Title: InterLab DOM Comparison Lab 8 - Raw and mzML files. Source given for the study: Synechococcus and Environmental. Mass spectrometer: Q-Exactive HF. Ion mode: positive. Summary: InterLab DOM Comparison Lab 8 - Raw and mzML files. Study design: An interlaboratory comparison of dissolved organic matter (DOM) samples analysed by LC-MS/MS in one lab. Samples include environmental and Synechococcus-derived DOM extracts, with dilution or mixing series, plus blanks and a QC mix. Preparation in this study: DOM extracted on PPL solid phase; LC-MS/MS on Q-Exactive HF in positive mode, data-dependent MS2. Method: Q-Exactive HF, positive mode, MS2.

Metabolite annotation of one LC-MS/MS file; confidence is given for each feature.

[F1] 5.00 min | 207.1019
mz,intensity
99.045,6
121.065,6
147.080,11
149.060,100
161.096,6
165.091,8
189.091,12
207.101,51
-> Composition C12H15O3+; not identified further. (p = 0.99).
Peak formulas, by exact mass: 99.045 = C5H7O2+; 121.065 = C8H9O+ (loss of C4H6O2); 147.080 = C10H11O+ (loss of C2H4O2); 149.060 = C9H9O2+ (loss of C3H6O); 161.096 = C11H13O+ (loss of CH2O2); 165.091 = C10H13O2+ (loss of C2H2O); 189.091 = C12H13O2+ (loss of H2O); 207.101 = precursor

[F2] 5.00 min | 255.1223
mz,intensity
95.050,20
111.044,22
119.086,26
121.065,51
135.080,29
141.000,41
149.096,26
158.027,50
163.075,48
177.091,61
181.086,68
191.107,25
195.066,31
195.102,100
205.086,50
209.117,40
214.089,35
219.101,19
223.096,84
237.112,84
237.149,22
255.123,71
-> Composition C13H19O5+; not identified further. (p = 0.98).
Peak formulas, by exact mass: 95.050 = C6H7O+; 111.044 = C6H7O2+; 119.086 = C9H11+; 121.065 = C8H9O+; 135.080 = C9H11O+; 149.096 = C10H13O+; 163.075 = C10H11O2+ (loss of C3H8O3); 177.091 = C11H13O2+ (loss of C2H6O3); 181.086 = C10H13O3+ (loss of C3H6O2); 191.107 = C12H15O2+ (loss of CH2O2 + H2O); 195.066 = C10H11O4+ (loss of C3H8O); 195.102 = C11H15O3+ (loss of C2H4O2); 205.086 = C12H13O3+ (loss of CH6O2); 209.117 = C12H17O3+ (loss of CH2O2); 219.101 = C13H15O3+ (loss of 2 H2O); 223.096 = C12H15O4+ (loss of CH4O); 237.112 = C13H17O4+ (loss of H2O); 255.123 = precursor

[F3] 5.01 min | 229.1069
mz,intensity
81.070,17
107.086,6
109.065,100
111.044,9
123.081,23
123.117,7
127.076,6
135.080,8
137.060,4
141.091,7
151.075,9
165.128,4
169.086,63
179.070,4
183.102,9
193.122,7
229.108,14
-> Likely formula C11H16O5 ([M+H]+, ion C11H17O5+). (p = 0.92).
Peak formulas, by exact mass: 81.070 = C6H9+; 107.086 = C8H11+; 109.065 = C7H9O+; 111.044 = C6H7O2+; 123.081 = C8H11O+; 123.117 = C9H15+; 127.076 = C7H11O2+; 135.080 = C9H11O+ (loss of C2H6O4); 137.060 = C8H9O2+ (loss of C3H8O3); 141.091 = C8H13O2+ (loss of C3H4O3); 151.075 = C9H11O2+ (loss of C2H6O3); 169.086 = C9H13O3+ (loss of C2H4O2); 179.070 = C10H11O3+ (loss of CH6O2); 183.102 = C10H15O3+ (loss of CH2O2); 229.108 = precursor

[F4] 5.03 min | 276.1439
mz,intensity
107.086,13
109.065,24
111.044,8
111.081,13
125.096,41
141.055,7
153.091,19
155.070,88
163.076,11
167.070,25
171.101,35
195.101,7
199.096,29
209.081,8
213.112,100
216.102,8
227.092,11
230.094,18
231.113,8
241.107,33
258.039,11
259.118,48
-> Composition C12H22NO6+; not identified further. (p = 1.00).
Peak formulas, by exact mass: 107.086 = C8H11+; 109.065 = C7H9O+; 111.044 = C6H7O2+; 111.081 = C7H11O+; 125.096 = C8H13O+; 141.055 = C7H9O3+; 153.091 = C9H13O2+; 155.070 = C8H11O3+; 163.076 = C10H11O2+; 167.070 = C9H11O3+; 171.101 = C9H15O3+; 195.101 = C11H15O3+ (loss of CH7NO3); 199.096 = C10H15O4+ (loss of C2H7NO2); 209.081 = C11H13O4+ (loss of CH9NO2); 213.112 = C11H17O4+ (loss of CH5NO2); 227.092 = C11H15O5+ (loss of CH7NO); 241.107 = C12H17O5+ (loss of H2O + NH3); 259.118 = C12H19O6+ (loss of NH3)

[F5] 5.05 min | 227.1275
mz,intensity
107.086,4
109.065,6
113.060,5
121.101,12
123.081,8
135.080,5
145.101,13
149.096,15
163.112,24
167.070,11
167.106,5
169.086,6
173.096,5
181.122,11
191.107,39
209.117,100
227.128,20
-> Composition C12H19O4+; not identified further. (p = 1.00).
Peak formulas, by exact mass: 107.086 = C8H11+; 109.065 = C7H9O+; 113.060 = C6H9O2+; 121.101 = C9H13+; 123.081 = C8H11O+; 135.080 = C9H11O+ (loss of C3H8O3); 145.101 = C11H13+ (loss of CH6O4); 149.096 = C10H13O+ (loss of C2H6O3); 163.112 = C11H15O+ (loss of CH2O2 + H2O); 167.070 = C9H11O3+ (loss of C3H8O); 167.106 = C10H15O2+ (loss of C2H4O2); 169.086 = C9H13O3+ (loss of C3H6O); 173.096 = C12H13O+ (loss of 3 H2O); 181.122 = C11H17O2+ (loss of CH2O2); 191.107 = C12H15O2+ (loss of 2 H2O); 209.117 = C12H17O3+ (loss of H2O); 227.128 = precursor

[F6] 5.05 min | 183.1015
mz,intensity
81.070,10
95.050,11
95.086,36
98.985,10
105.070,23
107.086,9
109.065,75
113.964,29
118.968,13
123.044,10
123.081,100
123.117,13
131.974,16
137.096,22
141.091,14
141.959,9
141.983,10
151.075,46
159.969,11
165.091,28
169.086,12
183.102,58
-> Composition C10H15O3+; not identified further. (p = 0.98).
Peak formulas, by exact mass: 81.070 = C6H9+; 95.050 = C6H7O+ (loss of C4H8O2); 95.086 = C7H11+ (loss of C3H4O3); 105.070 = C8H9+ (loss of C2H6O3); 107.086 = C8H11+ (loss of C2H4O3); 109.065 = C7H9O+ (loss of C3H6O2); 123.044 = C7H7O2+ (loss of C3H8O); 123.081 = C8H11O+ (loss of C2H4O2); 137.096 = C9H13O+ (loss of CH2O2); 141.091 = C8H13O2+ (loss of C2H2O); 151.075 = C9H11O2+ (loss of CH4O); 165.091 = C10H13O2+ (loss of H2O); 169.086 = C9H13O3+ (loss of CH2); 183.102 = precursor

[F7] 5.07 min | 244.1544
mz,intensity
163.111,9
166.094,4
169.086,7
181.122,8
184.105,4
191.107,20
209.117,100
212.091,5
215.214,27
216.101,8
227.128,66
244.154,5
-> Likely formula C12H18O4 ([M+NH4]+, ion C12H22NO4+). (p = 0.95).
Peak formulas, by exact mass: 163.111 = C11H15O+ (loss of CH7NO3); 169.086 = C9H13O3+ (loss of C3H9NO); 181.122 = C11H17O2+ (loss of CH5NO2); 191.107 = C12H15O2+ (loss of 2 H2O + NH3); 209.117 = C12H17O3+ (loss of H2O + NH3); 227.128 = C12H19O4+ (loss of NH3); 244.154 = precursor

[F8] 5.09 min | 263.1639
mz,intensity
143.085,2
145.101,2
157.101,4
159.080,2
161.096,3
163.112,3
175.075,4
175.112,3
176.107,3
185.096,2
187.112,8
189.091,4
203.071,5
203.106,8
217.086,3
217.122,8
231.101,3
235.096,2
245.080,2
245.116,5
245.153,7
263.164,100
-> Composition C16H23O3+; not identified further. (p = 0.99).
Possible structures for C16H22O3 [M+H]+ (probability): Cc1c2c(c(CC(C)O)c3c1OC(C)C3)OC(C)C2 (0.11); Michelenolide, C=C1C(=O)CC2C1CCC1(C)OC1CCC1(C)OC21 (0.09); other (0.80)
Peak formulas, by exact mass: 143.085 = C11H11+; 145.101 = C11H13+; 157.101 = C12H13+; 159.080 = C11H11O+; 161.096 = C11H13O+; 163.112 = C11H15O+; 175.075 = C11H11O2+ (loss of C5H12O); 175.112 = C12H15O+ (loss of C4H8O2); 185.096 = C13H13O+ (loss of C3H10O2); 187.112 = C13H15O+ (loss of C3H8O2); 189.091 = C12H13O2+ (loss of C4H10O); 203.106 = C13H15O2+ (loss of C3H8O); 217.122 = C14H17O2+ (loss of C2H6O); 245.153 = C16H21O2+ (loss of H2O); 263.164 = precursor

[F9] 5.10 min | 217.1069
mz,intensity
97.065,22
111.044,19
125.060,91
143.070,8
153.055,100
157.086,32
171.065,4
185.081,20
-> Likely formula C10H16O5 ([M+H]+, ion C10H17O5+). (p = 0.99).
Possible structures for C10H16O5 [M+H]+ (probability): dimethyl 4-oxooctanedioate, COC(=O)CCCC(=O)CCC(=O)OC (0.06); dimethyl 3-acetylhexanedioate, COC(=O)CCC(CC(=O)OC)C(C)=O (0.04); other (0.90)
Peak formulas, by exact mass: 97.065 = C6H9O+; 111.044 = C6H7O2+; 125.060 = C7H9O2+ (loss of C3H8O3); 143.070 = C7H11O3+ (loss of C3H6O2); 153.055 = C8H9O3+ (loss of C2H8O2); 157.086 = C8H13O3+ (loss of C2H4O2); 171.065 = C8H11O4+ (loss of C2H6O); 185.081 = C9H13O4+ (loss of CH4O)

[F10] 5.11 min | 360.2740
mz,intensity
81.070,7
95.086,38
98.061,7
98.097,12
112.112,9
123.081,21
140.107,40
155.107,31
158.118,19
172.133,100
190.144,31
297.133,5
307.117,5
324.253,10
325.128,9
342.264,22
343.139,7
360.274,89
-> Likely formula C19H37NO5 ([M+H]+, ion C19H38NO5+). (p = 0.95).
Peak formulas, by exact mass: 81.070 = C6H9+; 95.086 = C7H11+; 98.061 = C5H8NO+; 98.097 = C6H12N+; 112.112 = C7H14N+; 123.081 = C8H11O+; 140.107 = C8H14NO+; 155.107 = C9H15O2+; 158.118 = C8H16NO2+; 172.133 = C9H18NO2+; 190.144 = C9H20NO3+; 342.264 = C19H36NO4+ (loss of H2O); 360.274 = precursor

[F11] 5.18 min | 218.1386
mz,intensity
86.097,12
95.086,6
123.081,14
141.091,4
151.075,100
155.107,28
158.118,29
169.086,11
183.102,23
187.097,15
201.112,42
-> Composition C10H20NO4+; not identified further. (p = 1.00).
Peak formulas, by exact mass: 95.086 = C7H11+; 123.081 = C8H11O+ (loss of C2H9NO3); 141.091 = C8H13O2+ (loss of C2H7NO2); 151.075 = C9H11O2+ (loss of CH9NO2); 155.107 = C9H15O2+ (loss of CH5NO2); 158.118 = C8H16NO2+ (loss of C2H4O2); 169.086 = C9H13O3+ (loss of CH7NO); 183.102 = C10H15O3+ (loss of H2O + NH3); 187.097 = C9H15O4+ (loss of CH5N); 201.112 = C10H17O4+ (loss of NH3)

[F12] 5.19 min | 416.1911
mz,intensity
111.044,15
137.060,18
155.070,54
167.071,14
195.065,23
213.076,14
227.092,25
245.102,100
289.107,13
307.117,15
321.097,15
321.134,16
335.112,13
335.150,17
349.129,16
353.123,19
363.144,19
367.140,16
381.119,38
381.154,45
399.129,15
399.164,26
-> Likely formula C19H26O9 ([M+NH4]+, ion C19H30NO9+). (p = 0.84).
Peak formulas, by exact mass: 111.044 = C6H7O2+; 137.060 = C8H9O2+; 155.070 = C8H11O3+; 167.071 = C9H11O3+; 195.065 = C10H11O4+; 213.076 = C10H13O5+; 227.092 = C11H15O5+; 245.102 = C11H17O6+; 289.107 = C16H17O5+; 307.117 = C16H19O6+; 321.097 = C16H17O7+ (loss of C3H13NO2); 321.134 = C17H21O6+ (loss of C2H9NO3); 335.112 = C17H19O7+ (loss of C2H11NO2); 335.150 = C18H23O6+ (loss of CH7NO3); 349.129 = C18H21O7+ (loss of CH9NO2); 353.123 = C17H21O8+ (loss of C2H9NO); 363.144 = C19H23O7+ (loss of 2 H2O + NH3); 367.140 = C18H23O8+ (loss of CH7NO); 381.154 = C19H25O8+ (loss of H2O + NH3)

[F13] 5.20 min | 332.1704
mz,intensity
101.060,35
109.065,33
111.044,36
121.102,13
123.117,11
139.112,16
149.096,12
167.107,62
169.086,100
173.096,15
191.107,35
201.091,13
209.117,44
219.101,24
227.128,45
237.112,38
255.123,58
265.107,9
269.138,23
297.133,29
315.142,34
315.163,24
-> Likely formula C15H22O7 ([M+NH4]+, ion C15H26NO7+). (p = 0.91).
Peak formulas, by exact mass: 101.060 = C5H9O2+; 109.065 = C7H9O+; 111.044 = C6H7O2+; 121.102 = C9H13+; 123.117 = C9H15+; 139.112 = C9H15O+; 149.096 = C10H13O+; 167.107 = C10H15O2+; 169.086 = C9H13O3+; 173.096 = C12H13O+; 191.107 = C12H15O2+; 201.091 = C13H13O2+; 209.117 = C12H17O3+; 219.101 = C13H15O3+; 227.128 = C12H19O4+; 237.112 = C13H17O4+ (loss of C2H9NO3); 255.123 = C13H19O5+ (loss of C2H7NO2); 265.107 = C14H17O5+ (loss of CH9NO2); 269.138 = C14H21O5+ (loss of CH5NO2); 297.133 = C15H21O6+ (loss of H2O + NH3)

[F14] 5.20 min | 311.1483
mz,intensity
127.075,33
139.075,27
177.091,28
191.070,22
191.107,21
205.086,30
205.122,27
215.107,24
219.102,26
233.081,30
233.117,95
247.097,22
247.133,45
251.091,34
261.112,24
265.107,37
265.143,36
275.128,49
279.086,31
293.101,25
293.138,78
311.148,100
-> Likely formula C16H22O6 ([M+H]+, ion C16H23O6+). (p = 0.94).
Peak formulas, by exact mass: 127.075 = C7H11O2+; 139.075 = C8H11O2+; 177.091 = C11H13O2+; 191.070 = C11H11O3+; 191.107 = C12H15O2+; 205.086 = C12H13O3+; 205.122 = C13H17O2+; 215.107 = C14H15O2+ (loss of C2H8O4); 219.102 = C13H15O3+ (loss of C3H8O3); 233.081 = C13H13O4+ (loss of C3H10O2); 233.117 = C14H17O3+ (loss of C2H6O3); 247.097 = C14H15O4+ (loss of C2H8O2); 247.133 = C15H19O3+ (loss of CH2O2 + H2O); 251.091 = C13H15O5+ (loss of C3H8O); 261.112 = C15H17O4+ (loss of CH6O2); 265.107 = C14H17O5+ (loss of C2H6O); 265.143 = C15H21O4+ (loss of CH2O2); 275.128 = C16H19O4+ (loss of 2 H2O); 311.148 = precursor

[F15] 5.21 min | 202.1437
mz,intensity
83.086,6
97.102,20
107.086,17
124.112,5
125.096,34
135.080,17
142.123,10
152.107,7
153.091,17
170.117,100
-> Likely formula C10H19NO3 ([M+H]+, ion C10H20NO3+). Class: Fatty Acyls. (p = 0.99).
Possible structures for C10H19NO3 [M+H]+ (probability): methyl 9-amino-9-oxononanoate, COC(=O)CCCCCCCC(N)=O (0.42); 10-amino-10-oxodecanoic acid, NC(=O)CCCCCCCCC(=O)O (0.03); 8-amino-3,6-dimethyl-8-oxooctanoic acid, CC(CCC(C)CC(=O)O)CC(N)=O (0.03); other (0.52)
Peak formulas, by exact mass: 83.086 = C6H11+; 97.102 = C7H13+; 107.086 = C8H11+ (loss of C2H9NO3); 124.112 = C8H14N+ (loss of C2H6O3); 125.096 = C8H13O+ (loss of C2H7NO2); 135.080 = C9H11O+ (loss of CH9NO2); 142.123 = C8H16NO+ (loss of C2H4O2); 152.107 = C9H14NO+ (loss of CH6O2); 153.091 = C9H13O2+ (loss of CH7NO); 170.117 = C9H16NO2+ (loss of CH4O)

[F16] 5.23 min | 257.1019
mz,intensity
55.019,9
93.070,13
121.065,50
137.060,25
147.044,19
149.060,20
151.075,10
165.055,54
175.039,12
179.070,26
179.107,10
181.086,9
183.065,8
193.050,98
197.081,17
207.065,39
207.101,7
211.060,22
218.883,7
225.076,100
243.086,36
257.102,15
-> Likely formula C12H16O6 ([M+H]+, ion C12H17O6+). (p = 0.98).
Peak formulas, by exact mass: 55.019 = C3H3O+; 93.070 = C7H9+; 121.065 = C8H9O+; 137.060 = C8H9O2+; 147.044 = C9H7O2+; 149.060 = C9H9O2+; 151.075 = C9H11O2+; 165.055 = C9H9O3+ (loss of C3H8O3); 175.039 = C10H7O3+ (loss of C2H10O3); 179.070 = C10H11O3+ (loss of C2H6O3); 179.107 = C11H15O2+ (loss of CH2O4); 181.086 = C10H13O3+ (loss of C2H4O3); 183.065 = C9H11O4+ (loss of C3H6O2); 193.050 = C10H9O4+ (loss of C2H8O2); 197.081 = C10H13O4+ (loss of C2H4O2); 207.065 = C11H11O4+ (loss of CH6O2); 211.060 = C10H11O5+ (loss of C2H6O); 225.076 = C11H13O5+ (loss of CH4O); 243.086 = C11H15O6+ (loss of CH2); 257.102 = precursor

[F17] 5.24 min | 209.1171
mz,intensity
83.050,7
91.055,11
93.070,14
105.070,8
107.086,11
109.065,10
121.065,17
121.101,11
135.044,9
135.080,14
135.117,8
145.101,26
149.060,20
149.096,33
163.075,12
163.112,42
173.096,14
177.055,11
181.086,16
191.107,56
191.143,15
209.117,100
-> Composition C12H17O3+; not identified further. (p = 1.00) Co-elutes with F13, which gives this ion as a fragment: possibly formed in the source.
Peak formulas, by exact mass: 83.050 = C5H7O+; 91.055 = C7H7+; 93.070 = C7H9+; 105.070 = C8H9+; 107.086 = C8H11+; 109.065 = C7H9O+; 121.065 = C8H9O+ (loss of C4H8O2); 121.101 = C9H13+ (loss of C3H4O3); 135.044 = C8H7O2+ (loss of C4H10O); 135.080 = C9H11O+ (loss of C3H6O2); 135.117 = C10H15+ (loss of C2H2O3); 145.101 = C11H13+ (loss of CH2O2 + H2O); 149.060 = C9H9O2+ (loss of C3H8O); 149.096 = C10H13O+ (loss of C2H4O2); 163.075 = C10H11O2+ (loss of C2H6O); 163.112 = C11H15O+ (loss of CH2O2); 173.096 = C12H13O+ (loss of 2 H2O); 181.086 = C10H13O3+ (loss of C2H4); 191.107 = C12H15O2+ (loss of H2O); 209.117 = precursor

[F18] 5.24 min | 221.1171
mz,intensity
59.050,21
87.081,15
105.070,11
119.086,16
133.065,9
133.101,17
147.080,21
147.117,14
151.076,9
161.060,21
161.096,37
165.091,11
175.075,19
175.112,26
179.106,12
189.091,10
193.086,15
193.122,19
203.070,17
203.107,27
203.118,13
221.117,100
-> Composition C13H17O3+; not identified further. (p = 1.00).
Peak formulas, by exact mass: 59.050 = C3H7O+; 87.081 = C5H11O+; 105.070 = C8H9+; 119.086 = C9H11+; 133.065 = C9H9O+ (loss of C4H8O2); 133.101 = C10H13+ (loss of C3H4O3); 147.080 = C10H11O+ (loss of C3H6O2); 147.117 = C11H15+ (loss of C2H2O3); 151.076 = C9H11O2+ (loss of C4H6O); 161.060 = C10H9O2+ (loss of C3H8O); 161.096 = C11H13O+ (loss of C2H4O2); 165.091 = C10H13O2+ (loss of C3H4O); 175.075 = C11H11O2+ (loss of C2H6O); 175.112 = C12H15O+ (loss of CH2O2); 179.106 = C11H15O2+ (loss of C2H2O); 189.091 = C12H13O2+ (loss of CH4O); 193.086 = C11H13O3+ (loss of C2H4); 193.122 = C12H17O2+ (loss of CO); 203.107 = C13H15O2+ (loss of H2O); 221.117 = precursor

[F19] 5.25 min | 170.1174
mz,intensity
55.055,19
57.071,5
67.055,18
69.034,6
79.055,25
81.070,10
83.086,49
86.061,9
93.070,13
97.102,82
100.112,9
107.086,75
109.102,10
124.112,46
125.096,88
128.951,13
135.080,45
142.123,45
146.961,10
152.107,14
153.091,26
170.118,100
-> Composition C9H16NO2+; not identified further. May be an in-source fragment. (p = 1.00) Co-elutes with F15, which gives this ion as a fragment: possibly formed in the source.
Peak formulas, by exact mass: 55.055 = C4H7+; 57.071 = C4H9+; 67.055 = C5H7+; 69.034 = C4H5O+; 79.055 = C6H7+ (loss of C3H9NO2); 81.070 = C6H9+ (loss of C3H7NO2); 83.086 = C6H11+ (loss of C3H5NO2); 86.061 = C4H8NO+ (loss of C5H8O); 93.070 = C7H9+ (loss of C2H7NO2); 97.102 = C7H13+ (loss of C2H3NO2); 100.112 = C6H14N+ (loss of C3H2O2); 107.086 = C8H11+ (loss of CH5NO2); 109.102 = C8H13+ (loss of CH3NO2); 124.112 = C8H14N+ (loss of CH2O2); 125.096 = C8H13O+ (loss of CH3NO); 135.080 = C9H11O+ (loss of H2O + NH3); 142.123 = C8H16NO+ (loss of CO); 152.107 = C9H14NO+ (loss of H2O); 153.091 = C9H13O2+ (loss of NH3); 170.118 = precursor

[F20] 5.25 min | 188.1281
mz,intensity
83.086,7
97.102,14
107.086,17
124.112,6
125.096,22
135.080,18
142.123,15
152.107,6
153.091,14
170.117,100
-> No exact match. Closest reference: Azelaic acid, O=C(O)CCCCCCCC(=O)O ([M+H]+ 189.1121), shifted by -0.9840 (+HN -O). 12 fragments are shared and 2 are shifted. Likely C9H17NO3, observed as [M+H]+. Treat the relationship as a lead only.
Peak formulas, by exact mass: 83.086 = C6H11+; 97.102 = C7H13+ (loss of C2H5NO3); 107.086 = C8H11+ (loss of CH7NO3); 124.112 = C8H14N+ (loss of CH2O2 + H2O); 125.096 = C8H13O+ (loss of CH5NO2); 135.080 = C9H11O+ (loss of 2 H2O + NH3); 142.123 = C8H16NO+ (loss of CH2O2); 152.107 = C9H14NO+ (loss of 2 H2O); 153.091 = C9H13O2+ (loss of H2O + NH3); 170.117 = C9H16NO2+ (loss of H2O)

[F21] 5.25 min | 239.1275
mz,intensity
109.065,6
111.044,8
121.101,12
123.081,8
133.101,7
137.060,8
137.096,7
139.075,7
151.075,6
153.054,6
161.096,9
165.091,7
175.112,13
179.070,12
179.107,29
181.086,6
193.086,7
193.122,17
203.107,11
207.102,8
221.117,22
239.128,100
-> Composition C13H19O4+; not identified further. (p = 1.00).
Peak formulas, by exact mass: 109.065 = C7H9O+; 111.044 = C6H7O2+; 121.101 = C9H13+; 123.081 = C8H11O+; 133.101 = C10H13+; 137.060 = C8H9O2+; 137.096 = C9H13O+; 139.075 = C8H11O2+; 151.075 = C9H11O2+ (loss of C4H8O2); 153.054 = C8H9O3+ (loss of C5H10O); 161.096 = C11H13O+ (loss of C2H6O3); 165.091 = C10H13O2+ (loss of C3H6O2); 175.112 = C12H15O+ (loss of CH2O2 + H2O); 179.070 = C10H11O3+ (loss of C3H8O); 179.107 = C11H15O2+ (loss of C2H4O2); 181.086 = C10H13O3+ (loss of C3H6O); 193.086 = C11H13O3+ (loss of C2H6O); 193.122 = C12H17O2+ (loss of CH2O2); 203.107 = C13H15O2+ (loss of 2 H2O); 207.102 = C12H15O3+ (loss of CH4O); 221.117 = C13H17O3+ (loss of H2O); 239.128 = precursor

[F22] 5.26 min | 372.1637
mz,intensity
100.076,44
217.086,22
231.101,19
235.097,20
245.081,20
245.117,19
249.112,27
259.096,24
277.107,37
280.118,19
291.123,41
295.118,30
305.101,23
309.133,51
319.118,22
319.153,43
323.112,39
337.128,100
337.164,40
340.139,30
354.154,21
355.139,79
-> Composition C17H26NO8+; not identified further. (p = 1.00).
Peak formulas, by exact mass: 231.101 = C14H15O3+; 235.097 = C13H15O4+; 245.081 = C14H13O4+; 245.117 = C15H17O3+; 249.112 = C14H17O4+; 259.096 = C15H15O4+; 277.107 = C15H17O5+ (loss of C2H9NO3); 280.118 = C14H18NO5+ (loss of C3H8O3); 291.123 = C16H19O5+ (loss of CH7NO3); 295.118 = C15H19O6+ (loss of C2H7NO2); 309.133 = C16H21O6+ (loss of CH5NO2); 319.118 = C17H19O6+ (loss of 2 H2O + NH3); 337.128 = C17H21O7+ (loss of H2O + NH3); 340.139 = C16H22NO7+ (loss of CH4O); 355.139 = C17H23O8+ (loss of NH3)

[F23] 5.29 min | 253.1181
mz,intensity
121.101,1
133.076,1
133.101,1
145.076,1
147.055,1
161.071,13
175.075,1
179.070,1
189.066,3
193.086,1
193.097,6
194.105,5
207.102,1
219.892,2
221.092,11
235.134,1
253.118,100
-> Likely formula C12H16N2O4 ([M+H]+, ion C12H17N2O4+). (p = 0.97).
Possible structures for C12H16N2O4 [M+H]+ (probability): methyl 3-[5-(3-methoxy-3-oxopropyl)pyrazin-2-yl]propanoate, COC(=O)CCc1cnc(CCC(=O)OC)cn1 (0.11); other (0.89)
Peak formulas, by exact mass: 121.101 = C9H13+; 133.076 = C8H9N2+; 133.101 = C10H13+; 145.076 = C9H9N2+; 147.055 = C8H7N2O+; 161.071 = C9H9N2O+ (loss of C3H8O3); 175.075 = C11H11O2+ (loss of CH6N2O2); 179.070 = C10H11O3+ (loss of C2H6N2O); 189.066 = C10H9N2O2+ (loss of C2H8O2); 193.086 = C11H13O3+ (loss of CH4N2O); 193.097 = C10H13N2O2+ (loss of C2H4O2); 194.105 = C10H14N2O2+•; 221.092 = C11H13N2O3+ (loss of CH4O); 253.118 = precursor

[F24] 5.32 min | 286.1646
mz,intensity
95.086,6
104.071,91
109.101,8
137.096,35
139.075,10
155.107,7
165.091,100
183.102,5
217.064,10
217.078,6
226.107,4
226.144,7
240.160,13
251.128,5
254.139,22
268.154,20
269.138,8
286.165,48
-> Composition C14H24NO5+; not identified further. (p = 0.99).
Peak formulas, by exact mass: 95.086 = C7H11+; 104.071 = C4H10NO2+; 109.101 = C8H13+; 137.096 = C9H13O+; 139.075 = C8H11O2+; 155.107 = C9H15O2+; 165.091 = C10H13O2+; 183.102 = C10H15O3+; 226.107 = C11H16NO4+ (loss of C3H8O); 226.144 = C12H20NO3+ (loss of C2H4O2); 240.160 = C13H22NO3+ (loss of CH2O2); 251.128 = C14H19O4+ (loss of H2O + NH3); 254.139 = C13H20NO4+ (loss of CH4O); 268.154 = C14H22NO4+ (loss of H2O); 269.138 = C14H21O5+ (loss of NH3); 286.165 = precursor

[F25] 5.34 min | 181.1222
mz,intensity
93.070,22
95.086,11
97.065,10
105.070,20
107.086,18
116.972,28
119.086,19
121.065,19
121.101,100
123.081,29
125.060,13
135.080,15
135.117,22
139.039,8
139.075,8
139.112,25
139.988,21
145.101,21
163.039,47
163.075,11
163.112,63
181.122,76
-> Composition C11H17O2+; not identified further. (p = 1.00).
Peak formulas, by exact mass: 93.070 = C7H9+ (loss of C4H8O2); 95.086 = C7H11+ (loss of C4H6O2); 97.065 = C6H9O+ (loss of C5H8O); 105.070 = C8H9+ (loss of C3H8O2); 107.086 = C8H11+ (loss of C3H6O2); 119.086 = C9H11+ (loss of C2H6O2); 121.065 = C8H9O+ (loss of C3H8O); 121.101 = C9H13+ (loss of C2H4O2); 123.081 = C8H11O+ (loss of C3H6O); 125.060 = C7H9O2+ (loss of C4H8); 135.080 = C9H11O+ (loss of C2H6O); 135.117 = C10H15+ (loss of CH2O2); 139.075 = C8H11O2+ (loss of C3H6); 139.112 = C9H15O+ (loss of C2H2O); 145.101 = C11H13+ (loss of 2 H2O); 163.112 = C11H15O+ (loss of H2O); 181.122 = precursor
